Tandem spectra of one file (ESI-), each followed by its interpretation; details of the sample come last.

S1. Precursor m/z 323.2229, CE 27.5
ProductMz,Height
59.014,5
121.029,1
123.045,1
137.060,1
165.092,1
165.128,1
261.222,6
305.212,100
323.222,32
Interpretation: Likely formula C19H32O4 ([M-H]-, ion C19H31O4-).
Peak formulas, by exact mass: 323.222 = C19H31O4- precursor; 305.212 = C19H29O3- loss of H2O; 261.222 = C18H29O- loss of CH2O3; 59.014 = C2H3O2-

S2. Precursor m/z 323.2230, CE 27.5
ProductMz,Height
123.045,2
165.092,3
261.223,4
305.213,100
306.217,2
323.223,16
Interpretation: Likely formula C19H32O4 ([M-H]-, ion C19H31O4-).
Peak formulas, by exact mass: 323.223 = C19H31O4- precursor; 305.213 = C19H29O3- loss of H2O
Ranked candidates for C19H32O4 [M-H]-: 0.16 CCCCCC=CCC1C(O)CC(=O)C1CCCCCC(=O)O; 0.13 CCCCCC=CCC1C2CC(OO2)C1CCCCCC(=O)O; 0.09 5-butyl-2-(7-carboxyheptyl)cyclohex-3-ene-1-carboxylic acid, CCCCC1C=CC(CCCCCCCC(=O)O)C(C(=O)O)C1; 0.04 O=C(O)CCCCCCCC1=C(CCCCCCCC(=O)O)C1 (in silico); 0.58 not listed

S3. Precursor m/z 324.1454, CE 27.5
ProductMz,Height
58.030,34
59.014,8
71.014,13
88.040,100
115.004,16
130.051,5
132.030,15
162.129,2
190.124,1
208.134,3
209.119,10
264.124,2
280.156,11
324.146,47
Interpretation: Likely formula C16H23NO6 ([M-H]-, ion C16H22NO6-). Class: Carboxylic acids and derivatives.
Peak formulas, by exact mass: 324.146 = C16H22NO6- precursor; 280.156 = C15H22NO4- loss of CO2; 209.119 = C12H17O3-; 132.030 = C4H6NO4-; 130.051 = C5H8NO3-; 115.004 = C4H3O4-; 88.040 = C3H6NO2-; 71.014 = C3H3O2-; 59.014 = C2H3O2-; 58.030 = C2H4NO-
Ranked candidates for C16H23NO6 [M-H]-: 0.15 CCC=CCC1C(=O)CCC1CC(=O)NC(CC(=O)O)C(=O)O (in silico); 0.85 not listed

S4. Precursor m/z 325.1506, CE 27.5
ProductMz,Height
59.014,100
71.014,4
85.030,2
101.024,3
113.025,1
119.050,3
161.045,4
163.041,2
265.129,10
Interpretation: The ion is C13H25O9-.
Peak formulas, by exact mass: 265.129 = C11H21O7- loss of C2H4O2; 71.014 = C3H3O2-; 59.014 = C2H3O2-

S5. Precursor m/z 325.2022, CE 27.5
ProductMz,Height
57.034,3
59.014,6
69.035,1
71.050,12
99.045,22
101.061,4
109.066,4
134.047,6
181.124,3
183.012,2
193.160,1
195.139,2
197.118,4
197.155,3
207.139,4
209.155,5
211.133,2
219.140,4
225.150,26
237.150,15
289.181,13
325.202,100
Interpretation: Likely formula C18H30O5 ([M-H]-, ion C18H29O5-).
Peak formulas, by exact mass: 325.202 = C18H29O5- precursor; 289.181 = C18H25O3- loss of 2 H2O; 237.150 = C14H21O3- loss of C4H8O2; 225.150 = C13H21O3-; 219.140 = C14H19O2-; 211.133 = C12H19O3-; 207.139 = C13H19O2-; 197.155 = C12H21O2-; 197.118 = C11H17O3-; 195.139 = C12H19O2-; 193.160 = C13H21O-; 181.124 = C11H17O2-; 109.066 = C7H9O-; 101.061 = C5H9O2-; 99.045 = C5H7O2-; 71.050 = C4H7O-; 69.035 = C4H5O-; 59.014 = C2H3O2-; 57.034 = C3H5O-

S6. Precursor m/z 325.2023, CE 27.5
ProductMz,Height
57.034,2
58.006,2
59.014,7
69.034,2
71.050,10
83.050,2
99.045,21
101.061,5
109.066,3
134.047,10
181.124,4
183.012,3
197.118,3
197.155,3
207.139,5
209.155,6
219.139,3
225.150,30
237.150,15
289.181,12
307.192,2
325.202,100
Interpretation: Likely formula C18H30O5 ([M-H]-, ion C18H29O5-).
Peak formulas, by exact mass: 325.202 = C18H29O5- precursor; 307.192 = C18H27O4- loss of H2O; 289.181 = C18H25O3- loss of 2 H2O; 237.150 = C14H21O3- loss of C4H8O2; 225.150 = C13H21O3-; 219.139 = C14H19O2-; 209.155 = C13H21O2-; 207.139 = C13H19O2-; 197.155 = C12H21O2-; 197.118 = C11H17O3-; 181.124 = C11H17O2-; 109.066 = C7H9O-; 101.061 = C5H9O2-; 99.045 = C5H7O2-; 83.050 = C5H7O-; 71.050 = C4H7O-; 69.034 = C4H5O-; 59.014 = C2H3O2-; 57.034 = C3H5O-

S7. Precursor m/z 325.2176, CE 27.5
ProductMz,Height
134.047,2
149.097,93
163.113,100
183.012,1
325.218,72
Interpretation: Likely formula C22H30O2 ([M-H]-, ion C22H29O2-).
Peak formulas, by exact mass: 325.218 = C22H29O2- precursor; 163.113 = C11H15O-; 149.097 = C10H13O-
Ranked candidates for C22H30O2 [M-H]-: 0.19 Cc1cc(Cc2cc(C)cc(C(C)(C)C)c2O)c(O)c(C(C)C)c1; 0.05 Cc1cc(Cc2cccc(C(C)(C)C)c2O)c(O)c(C(C)(C)C)c1; 0.04 Cc1cc(Cc2cc(C(C)(C)C)ccc2O)c(O)c(C(C)(C)C)c1; 0.03 Cc1cc(O)c(C(C)C)cc1Cc1cc(C(C)(C)C)c(O)cc1C; 0.03 Cc1cc(C(C)(C)C)cc(Cc2cc(C(C)(C)C)ccc2O)c1O (in silico); 0.66 not listed

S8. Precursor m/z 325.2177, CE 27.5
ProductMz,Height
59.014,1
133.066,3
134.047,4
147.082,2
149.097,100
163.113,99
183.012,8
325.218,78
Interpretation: Likely formula C22H30O2 ([M-H]-, ion C22H29O2-).
Peak formulas, by exact mass: 325.218 = C22H29O2- precursor; 163.113 = C11H15O-; 149.097 = C10H13O-
Ranked candidates for C22H30O2 [M-H]-: 0.19 Cc1cc(Cc2cc(C)cc(C(C)(C)C)c2O)c(O)c(C(C)C)c1; 0.05 Cc1cc(Cc2cccc(C(C)(C)C)c2O)c(O)c(C(C)(C)C)c1; 0.04 Cc1cc(Cc2cc(C(C)(C)C)ccc2O)c(O)c(C(C)(C)C)c1; 0.03 Cc1cc(O)c(C(C)C)cc1Cc1cc(C(C)(C)C)c(O)cc1C; 0.03 Cc1cc(C(C)(C)C)cc(Cc2cc(C(C)(C)C)ccc2O)c1O (in silico); 0.66 not listed

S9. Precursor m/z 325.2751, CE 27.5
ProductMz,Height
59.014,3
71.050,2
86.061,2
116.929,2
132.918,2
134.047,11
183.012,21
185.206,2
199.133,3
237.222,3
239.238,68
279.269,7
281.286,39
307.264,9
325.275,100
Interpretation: The ion is C20H37O3-.
Peak formulas, by exact mass: 325.275 = C20H37O3- precursor; 307.264 = C20H35O2- loss of H2O; 281.286 = C19H37O- loss of CO2; 279.269 = C19H35O- loss of CH2O2; 239.238 = C16H31O- loss of C4H6O2; 199.133 = C11H19O3-; 59.014 = C2H3O2-

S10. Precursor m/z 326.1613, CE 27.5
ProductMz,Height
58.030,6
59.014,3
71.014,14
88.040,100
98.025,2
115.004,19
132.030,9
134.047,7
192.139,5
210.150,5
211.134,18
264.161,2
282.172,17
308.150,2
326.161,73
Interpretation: Likely formula C16H25NO6 ([M-H]-, ion C16H24NO6-).
Peak formulas, by exact mass: 326.161 = C16H24NO6- precursor; 282.172 = C15H24NO4- loss of CO2; 211.134 = C12H19O3-; 210.150 = C12H20NO2-; 192.139 = C12H18NO-; 132.030 = C4H6NO4-; 115.004 = C4H3O4-; 88.040 = C3H6NO2-; 71.014 = C3H3O2-; 58.030 = C2H4NO-
Ranked candidates for C16H25NO6 [M-H]-: 0.17 CCC=CCC1C(O)CCC1CC(=O)NC(CC(=O)O)C(=O)O (in silico); 0.83 not listed

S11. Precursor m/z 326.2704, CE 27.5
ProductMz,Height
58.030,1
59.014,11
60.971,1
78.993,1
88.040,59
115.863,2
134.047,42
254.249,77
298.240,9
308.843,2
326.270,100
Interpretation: Likely formula C19H37NO3 ([M-H]-, ion C19H36NO3-).
Peak formulas, by exact mass: 326.270 = C19H36NO3- precursor; 298.240 = C17H32NO3- loss of C2H4; 254.249 = C16H32NO- loss of C3H4O2; 88.040 = C3H6NO2-; 59.014 = C2H3O2-
Ranked candidates for C19H37NO3 [M-H]-: 0.15 3-(hexadecanoylamino)propanoic acid, CCCCCCCCCCCCCCCC(=O)NCCC(=O)O (in silico); 0.03 Ala-C16:0, CCCCCCCCCCCCCCCC(=O)NC(C)C(=O)O; 0.82 not listed

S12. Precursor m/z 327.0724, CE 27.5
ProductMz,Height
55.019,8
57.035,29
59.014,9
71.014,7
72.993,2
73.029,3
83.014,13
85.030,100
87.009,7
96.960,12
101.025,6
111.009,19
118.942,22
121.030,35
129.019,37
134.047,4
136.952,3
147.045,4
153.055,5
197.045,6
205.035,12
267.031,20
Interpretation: Likely formula C14H16O9 ([M-H]-, ion C14H15O9-).
Peak formulas, by exact mass: 205.035 = C7H9O7-; 197.045 = C9H9O5-; 153.055 = C8H9O3-; 147.045 = C9H7O2-; 129.019 = C5H5O4-; 121.030 = C7H5O2-; 111.009 = C5H3O3-; 101.025 = C4H5O3-; 87.009 = C3H3O3-; 85.030 = C4H5O2-; 83.014 = C4H3O2-; 71.014 = C3H3O2-; 59.014 = C2H3O2-; 57.035 = C3H5O-; 55.019 = C3H3O-

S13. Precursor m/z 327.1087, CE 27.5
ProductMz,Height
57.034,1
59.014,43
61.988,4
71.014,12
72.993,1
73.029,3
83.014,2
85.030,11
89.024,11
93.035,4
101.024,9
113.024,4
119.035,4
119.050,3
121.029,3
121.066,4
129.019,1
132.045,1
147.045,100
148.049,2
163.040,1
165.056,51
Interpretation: Likely formula C15H20O8 ([M-H]-, ion C15H19O8-).
Peak formulas, by exact mass: 165.056 = C9H9O3-; 147.045 = C9H7O2-; 121.066 = C8H9O-; 101.024 = C4H5O3-; 89.024 = C3H5O3-; 85.030 = C4H5O2-; 71.014 = C3H3O2-; 59.014 = C2H3O2-
Ranked candidates for C15H20O8 [M-H]-: 0.22 O=C(O)C(Cc1ccccc1)OC1OC(CO)C(O)C(O)C1O (in silico); 0.78 not listed

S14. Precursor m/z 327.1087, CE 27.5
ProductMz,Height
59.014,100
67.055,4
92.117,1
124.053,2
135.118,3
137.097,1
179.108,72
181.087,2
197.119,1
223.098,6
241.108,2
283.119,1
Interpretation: Likely formula C15H20O8 ([M-H]-, ion C15H19O8-).
Peak formulas, by exact mass: 223.098 = C12H15O4-; 179.108 = C11H15O2-; 59.014 = C2H3O2-

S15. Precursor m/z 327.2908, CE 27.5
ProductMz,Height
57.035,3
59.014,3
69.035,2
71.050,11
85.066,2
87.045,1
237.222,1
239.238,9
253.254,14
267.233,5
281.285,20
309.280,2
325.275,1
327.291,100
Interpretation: The ion is C20H39O3-. Class: Fatty Acyls.
Peak formulas, by exact mass: 327.291 = C20H39O3- precursor; 309.280 = C20H37O2- loss of H2O; 281.285 = C19H37O- loss of CH2O2; 267.233 = C17H31O2- loss of C3H8O; 253.254 = C17H33O- loss of C3H6O2; 239.238 = C16H31O- loss of C4H8O2; 237.222 = C16H29O- loss of C4H10O2; 85.066 = C5H9O-; 71.050 = C4H7O-; 69.035 = C4H5O-; 59.014 = C2H3O2-; 57.035 = C3H5O-

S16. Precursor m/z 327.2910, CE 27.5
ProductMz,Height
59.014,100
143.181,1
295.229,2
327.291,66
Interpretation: The ion is C20H39O3-.
Peak formulas, by exact mass: 327.291 = C20H39O3- precursor; 59.014 = C2H3O2-

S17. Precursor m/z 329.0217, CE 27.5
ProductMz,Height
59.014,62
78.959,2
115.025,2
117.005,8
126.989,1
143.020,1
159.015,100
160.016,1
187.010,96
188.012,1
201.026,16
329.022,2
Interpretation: Not annotated.

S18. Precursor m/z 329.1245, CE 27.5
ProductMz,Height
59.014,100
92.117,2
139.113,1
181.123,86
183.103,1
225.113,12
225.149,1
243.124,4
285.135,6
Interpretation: The ion is C15H21O8-.
Peak formulas, by exact mass: 285.135 = C14H21O6- loss of CO2; 225.113 = C12H17O4-; 181.123 = C11H17O2-; 59.014 = C2H3O2-

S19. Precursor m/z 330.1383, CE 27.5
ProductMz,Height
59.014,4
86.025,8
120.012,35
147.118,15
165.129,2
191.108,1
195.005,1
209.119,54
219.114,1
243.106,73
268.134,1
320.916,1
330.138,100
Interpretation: The ion is C15H24NO5S-. Class: Carboxylic acids and derivatives.
Peak formulas, by exact mass: 330.138 = C15H24NO5S- precursor; 243.106 = C12H19O3S- loss of C3H5NO2; 209.119 = C12H17O3-; 147.118 = C11H15-; 120.012 = C3H6NO2S-; 86.025 = C3H4NO2-; 59.014 = C2H3O2-

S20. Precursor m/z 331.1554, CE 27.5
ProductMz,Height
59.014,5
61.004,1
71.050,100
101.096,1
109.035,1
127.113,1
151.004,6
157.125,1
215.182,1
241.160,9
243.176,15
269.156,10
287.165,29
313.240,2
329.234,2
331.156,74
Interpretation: Likely formula C19H24O5 ([M-H]-, ion C19H23O5-).
Peak formulas, by exact mass: 331.156 = C19H23O5- precursor; 287.165 = C18H23O3- loss of CO2; 243.176 = C17H23O- loss of C2O4; 241.160 = C17H21O- loss of C2H2O4; 71.050 = C4H7O-; 59.014 = C2H3O2-
Ranked candidates for C19H24O5 [M-H]-: 0.19 Gibberellin A51, C=C1CC23CC1CCC2C12CC(O)CC(C)(C(=O)O1)C2C3C(=O)O; 0.14 Gibberellin A4, C=C1CC23CC1CCC2C12CCC(O)C(C)(C(=O)O1)C2C3C(=O)O; 0.13 CC(C)C1OC(=O)C=C2C1=CC1OC(=O)C3(C)CCC(O)C2(C)C13; 0.04 Gibberellin A70, C=C1CC23CC1C(O)CC2C12CCCC(C)(C(=O)O1)C2C3C(=O)O; 0.50 not listed

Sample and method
Species named by the depositors: Glycine max
MS platform: Q Exactive
Data set: Reference metabolome of Glycine max, several tissues, redundant spectra removed
